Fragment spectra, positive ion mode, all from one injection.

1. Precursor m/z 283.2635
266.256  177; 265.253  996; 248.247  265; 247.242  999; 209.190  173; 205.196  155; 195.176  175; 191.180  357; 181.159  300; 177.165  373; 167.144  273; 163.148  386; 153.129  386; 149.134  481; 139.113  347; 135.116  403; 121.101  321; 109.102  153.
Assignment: The ion is C18H35O2+. Observed at 484 s.
Peak formulas, by exact mass: m/z 109.102 C8H13+ | m/z 121.101 C9H13+ | m/z 135.116 C10H15+ | m/z 167.144 C11H19O+ | m/z 181.159 C12H21O+ | m/z 195.176 C13H23O+ (C5H12O lost) | m/z 205.196 C15H25+ (C3H10O2 lost) | m/z 209.190 C14H25O+ (C4H10O lost) | m/z 247.242 C18H31+ (2 H2O lost) | m/z 265.253 C18H33O+ (H2O lost)

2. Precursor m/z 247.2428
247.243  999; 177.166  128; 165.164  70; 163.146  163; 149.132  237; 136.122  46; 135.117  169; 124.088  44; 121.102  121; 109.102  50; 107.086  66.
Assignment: The ion is C18H31+. Observed at 486 s.
Peak formulas, by exact mass: m/z 107.086 C8H11+ | m/z 121.102 C9H13+ | m/z 135.117 C10H15+ | m/z 149.132 C11H17+ (C7H14 lost) | m/z 165.164 C12H21+ (C6H10 lost) | m/z 247.243 C18H31+ precursor

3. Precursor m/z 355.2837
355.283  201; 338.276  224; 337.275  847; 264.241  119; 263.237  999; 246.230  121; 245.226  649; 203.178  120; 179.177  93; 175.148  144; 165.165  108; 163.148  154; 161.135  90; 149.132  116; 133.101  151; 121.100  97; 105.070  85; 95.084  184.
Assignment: Likely formula C21H38O4 ([M+H]+, ion C21H39O4+). Likely class: Fatty Acyls. Observed at 518 s.
Peak formulas, by exact mass: m/z 105.070 C8H9+ | m/z 133.101 C10H13+ | m/z 149.132 C11H17+ | m/z 163.148 C12H19+ | m/z 165.165 C12H21+ | m/z 175.148 C13H19+ | m/z 245.226 C18H29+ | m/z 263.237 C18H31O+ (C3H8O3 lost) | m/z 337.275 C21H37O3+ (H2O lost) | m/z 355.283 C21H39O4+ precursor

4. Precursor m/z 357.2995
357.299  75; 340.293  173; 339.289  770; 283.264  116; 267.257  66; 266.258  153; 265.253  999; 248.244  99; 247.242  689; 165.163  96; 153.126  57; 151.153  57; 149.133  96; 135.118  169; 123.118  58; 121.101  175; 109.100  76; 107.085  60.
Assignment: C21H40O4, [M+H]+: MG 18:1 or an isomer (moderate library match). Double-bond position and branching are not determined. (monoacylglycerol). Observed at 559 s.
Peak formulas, by exact mass: m/z 107.085 C8H11+ | m/z 121.101 C9H13+ | m/z 123.118 C9H15+ | m/z 149.133 C11H17+ | m/z 165.163 C12H21+ | m/z 247.242 C18H31+ | m/z 265.253 C18H33O+ (C3H8O3 lost) | m/z 283.264 C18H35O2+ (C3H6O2 lost) | m/z 339.289 C21H39O3+ (H2O lost) | m/z 357.299 C21H41O4+ precursor

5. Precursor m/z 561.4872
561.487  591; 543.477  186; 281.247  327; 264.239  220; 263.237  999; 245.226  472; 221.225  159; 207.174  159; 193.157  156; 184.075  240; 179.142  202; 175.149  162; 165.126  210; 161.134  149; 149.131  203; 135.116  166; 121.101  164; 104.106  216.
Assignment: The ion is C36H65O4+. Likely class: Fatty Acyls. Observed at 569 s.
Peak formulas, by exact mass: m/z 121.101 C9H13+ | m/z 135.116 C10H15+ | m/z 165.126 C11H17O+ | m/z 175.149 C13H19+ | m/z 179.142 C12H19O+ | m/z 207.174 C14H23O+ | m/z 221.225 C16H29+ | m/z 245.226 C18H29+ | m/z 263.237 C18H31O+ | m/z 281.247 C18H33O2+ | m/z 543.477 C36H63O3+ (H2O lost) | m/z 561.487 C36H65O4+ precursor

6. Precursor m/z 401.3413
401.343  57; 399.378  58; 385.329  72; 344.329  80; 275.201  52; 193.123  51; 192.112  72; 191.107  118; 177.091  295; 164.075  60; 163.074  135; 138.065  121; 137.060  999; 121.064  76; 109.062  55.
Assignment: The ion is C27H45O2+. Likely class: Prenol lipids. Observed at 593 s.
Structure candidates for C27H44O2 [M+H]+, most likely first: CC(=CCCC1(C)CCc2cc(O)cc(C)c2O1)CCCC(C)CCCC(C)C 0.30 | something else 0.70
Peak formulas, by exact mass: m/z 121.064 C8H9O+ | m/z 137.060 C8H9O2+ | m/z 177.091 C11H13O2+ | m/z 191.107 C12H15O2+ | m/z 193.123 C12H17O2+ | m/z 275.201 C18H27O2+ | m/z 401.343 C27H45O2+ precursor

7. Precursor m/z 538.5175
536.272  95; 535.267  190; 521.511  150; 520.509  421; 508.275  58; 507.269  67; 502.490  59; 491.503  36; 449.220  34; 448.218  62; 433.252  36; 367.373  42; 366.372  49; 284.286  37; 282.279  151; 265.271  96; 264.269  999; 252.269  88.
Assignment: [M+H]+ of Cer 18:1;O2/16:0, C34H67NO3 (rule-based lipid annotation). Observed at 605 s.
Peak formulas, by exact mass: m/z 252.269 C17H34N+ | m/z 264.269 C18H34N+ | m/z 282.279 C18H36NO+ | m/z 366.372 C24H48NO+ | m/z 520.509 C34H66NO2+ (H2O lost)

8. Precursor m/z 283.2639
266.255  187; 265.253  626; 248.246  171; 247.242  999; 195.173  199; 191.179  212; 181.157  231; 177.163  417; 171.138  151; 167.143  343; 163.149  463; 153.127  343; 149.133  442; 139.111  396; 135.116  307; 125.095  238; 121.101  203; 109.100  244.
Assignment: The ion is C18H35O2+. Likely class: Fatty Acyls. May be an in-source fragment. Observed at 607 s.
Peak formulas, by exact mass: m/z 121.101 C9H13+ | m/z 125.095 C8H13O+ | m/z 135.116 C10H15+ | m/z 139.111 C9H15O+ | m/z 149.133 C11H17+ | m/z 153.127 C10H17O+ | m/z 167.143 C11H19O+ | m/z 171.138 C10H19O2+ | m/z 247.242 C18H31+ (2 H2O lost) | m/z 265.253 C18H33O+ (H2O lost)

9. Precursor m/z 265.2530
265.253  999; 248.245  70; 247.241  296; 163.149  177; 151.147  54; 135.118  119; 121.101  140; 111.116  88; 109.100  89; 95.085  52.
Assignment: Tentative composition C18H33O+. May be an in-source fragment. Observed at 607 s.
Peak formulas, by exact mass: m/z 95.085 C7H11+ | m/z 109.100 C8H13+ | m/z 121.101 C9H13+ | m/z 135.118 C10H15+ | m/z 151.147 C11H19+ | m/z 163.149 C12H19+ | m/z 247.241 C18H31+ (H2O lost) | m/z 265.253 C18H33O+ precursor

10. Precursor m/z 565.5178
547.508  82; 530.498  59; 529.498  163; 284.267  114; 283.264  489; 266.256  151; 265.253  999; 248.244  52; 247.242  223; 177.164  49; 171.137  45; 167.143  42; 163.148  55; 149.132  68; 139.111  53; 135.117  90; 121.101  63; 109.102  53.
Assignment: The ion is C36H69O4+. Likely class: Fatty Acyls. Observed at 607 s.
Peak formulas, by exact mass: m/z 109.102 C8H13+ | m/z 121.101 C9H13+ | m/z 135.117 C10H15+ | m/z 149.132 C11H17+ | m/z 163.148 C12H19+ | m/z 167.143 C11H19O+ | m/z 177.164 C13H21+ | m/z 247.242 C18H31+ | m/z 265.253 C18H33O+ | m/z 283.264 C18H35O2+ | m/z 529.498 C36H65O2+ (2 H2O lost) | m/z 547.508 C36H67O3+ (H2O lost)

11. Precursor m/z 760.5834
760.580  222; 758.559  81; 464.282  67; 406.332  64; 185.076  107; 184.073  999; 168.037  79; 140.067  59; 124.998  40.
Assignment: Fragments are those of a phosphatidylcholine. Mass fits PC 34:1, C42H82NO8P, as [M+H]+. Sum composition; the individual chains are not resolved. Observed at 613 s.
Peak formulas, by exact mass: m/z 184.073 C5H15NO4P+ | m/z 406.332 C25H44NO3+ | m/z 760.580 C42H83NO8P+ precursor

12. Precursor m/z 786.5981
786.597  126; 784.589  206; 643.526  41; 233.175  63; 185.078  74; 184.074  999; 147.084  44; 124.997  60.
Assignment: Level 3: PC 36:2 | C44H84NO8P | [M+H]+. Sum composition; the individual chains are not resolved. Observed at 657 s.
Peak formulas, by exact mass: m/z 184.074 C5H15NO4P+ | m/z 233.175 C12H25O4+ | m/z 643.526 C41H71O5+ | m/z 786.597 C44H85NO8P+ precursor

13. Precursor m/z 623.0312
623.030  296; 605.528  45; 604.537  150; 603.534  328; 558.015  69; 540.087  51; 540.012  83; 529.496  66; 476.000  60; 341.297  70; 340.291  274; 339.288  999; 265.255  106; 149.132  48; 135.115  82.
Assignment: Unknown. Observed at 668 s.

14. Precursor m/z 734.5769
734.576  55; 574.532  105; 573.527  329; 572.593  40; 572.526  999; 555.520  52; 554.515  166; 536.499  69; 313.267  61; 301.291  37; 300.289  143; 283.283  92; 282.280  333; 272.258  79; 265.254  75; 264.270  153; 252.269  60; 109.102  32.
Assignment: Likely formula C40H79NO10 ([M+H]+, ion C40H80NO10+). Likely class: Sphingolipids. Observed at 683 s.
Peak formulas, by exact mass: m/z 252.269 C17H34N+ | m/z 264.270 C18H34N+ | m/z 265.254 C18H33O+ | m/z 272.258 C16H34NO2+ | m/z 282.280 C18H36NO+ | m/z 300.289 C18H38NO2+ | m/z 554.515 C34H68NO4+ | m/z 572.526 C34H70NO5+ | m/z 734.576 C40H80NO10+ precursor

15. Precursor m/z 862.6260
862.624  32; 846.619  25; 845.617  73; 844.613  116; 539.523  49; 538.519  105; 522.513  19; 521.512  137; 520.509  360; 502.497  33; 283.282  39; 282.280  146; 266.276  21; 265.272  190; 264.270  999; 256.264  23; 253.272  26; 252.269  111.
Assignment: C46H87NO13, seen as [M+H]+: Hex2Cer 18:1;O2/16:0. Double-bond positions are not determined. (dihexosylceramide). Observed at 697 s.
Peak formulas, by exact mass: m/z 252.269 C17H34N+ | m/z 256.264 C16H34NO+ | m/z 264.270 C18H34N+ | m/z 282.280 C18H36NO+ | m/z 502.497 C34H64NO+ | m/z 520.509 C34H66NO2+ | m/z 538.519 C34H68NO3+ | m/z 844.613 C46H86NO12+ (H2O lost) | m/z 862.624 C46H88NO13+ precursor

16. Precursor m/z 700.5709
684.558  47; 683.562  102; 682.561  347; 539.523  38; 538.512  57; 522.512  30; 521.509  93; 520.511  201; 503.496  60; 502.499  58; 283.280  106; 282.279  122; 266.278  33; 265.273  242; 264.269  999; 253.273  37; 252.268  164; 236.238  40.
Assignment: HexCer 18:1;O2/16:0, C40H77NO8, [M+H]+; hexosylceramide by its class-specific fragments. Double-bond positions are not determined. Observed at 731 s.
Peak formulas, by exact mass: m/z 236.238 C16H30N+ | m/z 252.268 C17H34N+ | m/z 264.269 C18H34N+ | m/z 282.279 C18H36NO+ | m/z 502.499 C34H64NO+ | m/z 520.511 C34H66NO2+ | m/z 521.509 C38H65+ | m/z 682.561 C40H76NO7+ (H2O lost)

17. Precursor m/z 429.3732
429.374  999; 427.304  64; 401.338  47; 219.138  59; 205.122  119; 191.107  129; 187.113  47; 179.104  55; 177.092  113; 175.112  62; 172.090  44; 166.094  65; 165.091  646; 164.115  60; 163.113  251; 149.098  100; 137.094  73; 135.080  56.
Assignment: The ion is C29H49O2+. Likely class: Prenol lipids. Observed at 735 s.
Structure candidates for C29H48O2 [M+H]+, most likely first: Cc1c(C)c2c(c(C)c1O)CCC(C)(C=CCC(C)CCCC(C)CCCC(C)C)O2 0.30 | C=C(C)C(CCC(C)CCCC(C)C)CCC1(C)CCc2c(C)c(O)c(C)c(C)c2O1 0.05 | CC(=CCC1=C(C)C(=O)C(C)=C(C)C1=O)CCCC(C)CCCC(C)CCCC(C)C 0.04 | something else 0.61
Peak formulas, by exact mass: m/z 135.080 C9H11O+ | m/z 163.113 C11H15O+ | m/z 165.091 C10H13O2+ | m/z 175.112 C12H15O+ | m/z 177.092 C11H13O2+ | m/z 191.107 C12H15O2+ | m/z 205.122 C13H17O2+ | m/z 219.138 C14H19O2+ | m/z 429.374 C29H49O2+ precursor

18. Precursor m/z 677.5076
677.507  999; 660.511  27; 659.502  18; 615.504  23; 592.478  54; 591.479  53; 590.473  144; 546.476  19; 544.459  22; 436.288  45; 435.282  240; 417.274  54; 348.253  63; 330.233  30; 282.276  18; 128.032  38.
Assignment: Likely formula C37H70N2O7 ([M+Na]+, ion C37H70N2NaO7+). Likely class: Carboxylic acids and derivatives. Observed at 763 s.
Structure candidates for C37H70N2O7 [M+Na]+, most likely first: CC(C)CCCCCCCCCCCC(=O)OC(CCCCCCCCCCCC(C)C)CC(=O)NCC(=O)NC(CO)C(=O)O 0.48 | NAGlySer 15:0/17:0, CCCCCCCCCCCCCCC(=O)OC(CCCCCCCC)CCCCCCCC(=O)NCC(=O)NC(CO)C(=O)O 0.07 | CCCC(C)CCCCCCCCCC(CC(=O)NCC(=O)NC(CO)C(=O)O)OC(=O)CCCCCCCCCCCC(C)C 0.05 | something else 0.40
Peak formulas, by exact mass: m/z 128.032 C3H7NNaO3+ | m/z 417.274 C22H38N2NaO4+ | m/z 435.282 C22H40N2NaO5+ | m/z 544.459 C31H62NO6+ | m/z 590.473 C34H65NNaO5+ (C3H5NO2 lost) | m/z 615.504 C36H68N2NaO4+ (CH2O3 lost) | m/z 677.507 C37H70N2NaO7+ precursor

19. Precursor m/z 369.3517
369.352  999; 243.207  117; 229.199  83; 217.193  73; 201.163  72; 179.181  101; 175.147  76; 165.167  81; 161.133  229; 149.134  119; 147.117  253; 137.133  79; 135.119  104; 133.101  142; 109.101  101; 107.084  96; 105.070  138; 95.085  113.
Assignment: The ion is C27H45+. Likely class: Steroids and steroid derivatives. Observed at 786 s.
Peak formulas, by exact mass: m/z 95.085 C7H11+ | m/z 105.070 C8H9+ | m/z 109.101 C8H13+ | m/z 133.101 C10H13+ | m/z 137.133 C10H17+ | m/z 147.117 C11H15+ | m/z 161.133 C12H17+ | m/z 175.147 C13H19+ | m/z 201.163 C15H21+ | m/z 369.352 C27H45+ precursor

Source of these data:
Species: Homo sapiens
Mass spectrometer: maXis
Study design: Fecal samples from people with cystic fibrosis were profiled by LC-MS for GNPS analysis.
This injection: clinical group: cystic fibrosis; material: feces
Title: CF Fecal study
Tags: cystic fibrosis, fecal
